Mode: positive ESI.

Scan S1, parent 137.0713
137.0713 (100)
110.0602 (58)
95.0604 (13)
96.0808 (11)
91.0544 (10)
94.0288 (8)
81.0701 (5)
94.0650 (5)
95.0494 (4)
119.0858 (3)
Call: Main product ions: 110.0602 C6H8NO+, 95.0604 C5H7N2+. Composition C7H9N2O+; not identified further. Confidence 0.98. tR 1.7 min.

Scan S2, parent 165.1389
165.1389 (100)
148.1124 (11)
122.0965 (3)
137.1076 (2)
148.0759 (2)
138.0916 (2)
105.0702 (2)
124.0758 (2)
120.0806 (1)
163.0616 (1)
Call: Peaks explained: 148.1124 C10H14N+, 137.1076 C8H13N2+, 122.0965 C8H12N+, 105.0702 C8H9+. Composition C10H17N2+; not identified further. Confidence 0.96. tR 1.7 min.

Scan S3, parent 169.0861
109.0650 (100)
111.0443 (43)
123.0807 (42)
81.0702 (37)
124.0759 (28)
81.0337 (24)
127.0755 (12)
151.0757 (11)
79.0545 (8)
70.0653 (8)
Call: Fragment formulas: 127.0755 C7H11O2+, 123.0807 C8H11O+, 111.0443 C6H7O2+, 109.0650 C7H9O+, 81.0702 C6H9+, 81.0337 C5H5O+. C9H13O3+; most likely C9H12O3 as [M+H]+. No structure assigned. Confidence 0.77. tR 1.7 min.
Structure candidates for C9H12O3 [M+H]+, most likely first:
  3-methyl-2-(3-oxobutyl)-2H-furan-5-one, CC(=O)CCC1OC(=O)C=C1C 8%
  CC(=O)CCC1=C(C)COC1=O (in silico) 3%
  other 89%

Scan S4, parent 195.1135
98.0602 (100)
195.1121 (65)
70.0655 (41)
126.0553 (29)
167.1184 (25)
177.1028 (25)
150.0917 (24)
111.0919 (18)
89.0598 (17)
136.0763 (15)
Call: Fragments: 177.1028 C10H13N2O+, 167.1184 C9H15N2O+, 150.0917 C9H12NO+, 126.0553 C6H8NO2+, 98.0602 C5H8NO+, 70.0655 C4H8N+. Composition C10H15N2O2+; not identified further. Confidence 0.94. tR 1.7 min.

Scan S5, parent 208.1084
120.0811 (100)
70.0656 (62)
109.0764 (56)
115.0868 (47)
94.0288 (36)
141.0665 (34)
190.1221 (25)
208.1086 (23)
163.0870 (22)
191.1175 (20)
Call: Assigned ions: 120.0811 C8H10N+, 115.0868 C5H11N2O+, 109.0764 C6H9N2+, 70.0656 C4H8N+. C10H14N3O2+; most likely C10H13N3O2 as [M+H]+. No structure assigned. Confidence 0.83. tR 1.6 min.

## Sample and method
Source: Homo sapiens
Mass spectrometer: Q Exactive
Treatment: hydrogen peroxide bleaching
Material: tooth crown (enamel and dentin)
Method: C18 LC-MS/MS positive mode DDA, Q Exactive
Title: phase 3 300 human teeth samples
